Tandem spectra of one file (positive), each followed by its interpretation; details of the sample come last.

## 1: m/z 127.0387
dominant: 127.039 [C6H7O3+ precursor] | major: 81.033 [C5H5O+ loss of CH2O2] 109.028 [C6H5O2+ loss of H2O] | trace: 53.039 [C4H5+ loss of C2H2O3] 71.049 [C4H7O+ loss of C2O2] 81.070 82.037 85.028 [C4H5O2+ loss of C2H2O] 85.065 99.044 [C5H7O2+ loss of CO] 109.065 110.031
Interpretation: Ion formula C6H7O3+; adduct and structure open. RT = 0.8 min

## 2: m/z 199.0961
dominant: 199.096 [C10H15O4+ precursor] | major: 153.091 [C9H13O2+ loss of CH2O2] 163.075 [C10H11O2+ loss of 2 H2O] 181.085 [C10H13O3+ loss of H2O] | minor: 93.070 [C7H9+ loss of C3H6O4] 95.049 [C6H7O+ loss of C4H8O3] 107.085 [C8H11+ loss of C2H4O4] 111.044 [C6H7O2+ loss of C4H8O2] 121.065 [C8H9O+ loss of C2H6O3] 125.023 [C6H5O3+ loss of C4H10O] 125.059 [C7H9O2+ loss of C3H6O2] 128.950 135.080 [C9H11O+ loss of CH2O2 + H2O] 139.039 [C7H7O3+ loss of C3H8O] 139.075 [C8H11O2+ loss of C2H4O2] 142.050 146.961 157.049 [C7H9O4+ loss of C3H6]
Interpretation: Ion formula C10H15O4+; adduct and structure open. May be an in-source fragment. RT = 0.8 min

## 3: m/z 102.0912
dominant: 102.091 [C5H12NO+ precursor] | major: 57.070 [C4H9+ loss of CH3NO] | minor: 84.081 [C5H10N+ loss of H2O] 85.028 85.065 [C5H9O+ loss of NH3] | trace: 55.054 [C4H7+ loss of CH5NO] 56.965 57.034 [C3H5O+ loss of C2H7N] 60.045 [C2H6NO+ loss of C3H6] 60.056 67.054 [C5H7+ loss of H2O + NH3] 73.052 74.060 79.018 88.023
Interpretation: Ion formula C5H12NO+; adduct and structure open. RT = 0.8 min

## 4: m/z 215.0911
dominant: 155.070 [C8H11O3+ loss of C2H4O2] | major: 155.034 [C7H7O4+ loss of C3H8O] 172.096 215.091 [C10H15O5+ precursor] | minor: 57.070 [C4H9+ loss of C6H6O5] 81.033 [C5H5O+ loss of C5H10O4] 85.065 [C5H9O+ loss of C5H6O4] 95.049 [C6H7O+ loss of C4H8O4] 95.085 [C7H11+ loss of C3H4O5] 109.028 [C6H5O2+ loss of C4H10O3] 137.023 [C7H5O3+ loss of C3H10O2] 137.059 [C8H9O2+ loss of C2H6O3] 139.072 141.054 [C7H9O3+ loss of C3H6O2] 151.074 [C9H11O2+ loss of CH2O2 + H2O] 173.100 179.070 [C10H11O3+ loss of 2 H2O] 197.080 [C10H13O4+ loss of H2O]
Interpretation: Likely formula C10H14O5 ([M+H]+, ion C10H15O5+). RT = 0.9 min

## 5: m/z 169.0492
dominant: 169.049 [C8H9O4+ precursor] | major: 123.044 [C7H7O2+ loss of CH2O2] | minor: 79.054 [C6H7+ loss of C2H2O4] 109.028 [C6H5O2+ loss of C2H4O2] 151.039 [C8H7O3+ loss of H2O] 152.034 | trace: 67.054 [C5H7+ loss of C3H2O4] 81.033 [C5H5O+ loss of C3H4O3] 95.049 [C6H7O+ loss of C2H2O3] 105.033 [C7H5O+ loss of CH2O2 + H2O] 107.049 [C7H7O+ loss of CH2O3] 109.065 110.060 123.080 127.039 [C6H7O3+ loss of C2H2O] 141.054 [C7H9O3+ loss of CO] 151.074 152.070
Interpretation: Ion formula C8H9O4+; adduct and structure open. RT = 0.9 min

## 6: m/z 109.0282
dominant: 109.028 [C6H5O2+ precursor] | major: 81.033 [C5H5O+ loss of CO] | minor: 53.039 [C4H5+ loss of C2O2] 67.054 87.004 | trace: 79.054 81.070 82.037
Interpretation: Ion formula C6H5O2+; adduct and structure open. RT = 0.9 min.
Chance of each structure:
- 1,4-benzoquinone, O=C1C=CC(=O)C=C1 as [M+H]+ (0.27)
- 5-Hydroxymethyl-2-furancarboxaldehyde, O=Cc1ccc(CO)o1 as [M+H-H2O]+ (0.10)
- 1,2-Benzoquinone, O=C1C=CC=CC1=O as [M+H]+ (0.06)
- other (0.57)

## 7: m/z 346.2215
dominant: 102.091 [C5H12NO+] | major: 346.221 [C17H32NO6+ precursor] | minor: 62.060 [C2H8NO+] 81.070 [C6H9+] 123.117 [C9H15+] 128.107 [C7H14NO+] | trace: 84.081 103.094 136.075 145.049 [C6H9O4+] 184.169
Interpretation: Likely formula C17H31NO6 ([M+H]+, ion C17H32NO6+). RT = 0.9 min.
Chance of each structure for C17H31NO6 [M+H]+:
- CC1(C)CC(OC(=O)CCC(=O)OCCO)CC(C)(C)N1CCO (in silico) (0.16)
- CC1(C)CC(OCCOC(=O)CCC(=O)O)CC(C)(C)N1CCO (in silico) (0.05)
- other (0.79)

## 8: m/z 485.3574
dominant: 102.091 [C5H12NO+] 485.357 [C26H49N2O6+ precursor] | major: 184.169 [C11H22NO+] | minor: 84.081 [C5H10N+] 123.117 [C9H15+] 128.107 [C7H14NO+] 202.107 [C9H16NO4+] 302.195 [C15H28NO5+ loss of C11H21NO] 385.269 [C20H37N2O5+ loss of C6H12O] | trace: 185.173
Interpretation: Likely formula C26H48N2O6 ([M+H]+, ion C26H49N2O6+). Class: Piperidines. RT = 1.0 min.
Chance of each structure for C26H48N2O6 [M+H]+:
- CC1(C)CC(OC(=O)CCC(=O)OC2CC(C)(C)N(CCO)C(C)(C)C2)CC(C)(C)N1CCO (0.49)
- CCON1C(C)(C)CC(OC(=O)CCC(=O)OC2CC(C)(C)N(OCC)C(C)(C)C2)CC1(C)C (0.05)
- other (0.46)

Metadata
Instrument: Q Exactive
Preparation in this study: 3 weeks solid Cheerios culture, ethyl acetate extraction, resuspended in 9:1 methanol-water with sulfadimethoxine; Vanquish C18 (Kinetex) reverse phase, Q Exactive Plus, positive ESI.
Run type: pooled QC
Method: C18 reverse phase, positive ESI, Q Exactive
Dataset: Chemical and Genetic Fungal Diversity
Repository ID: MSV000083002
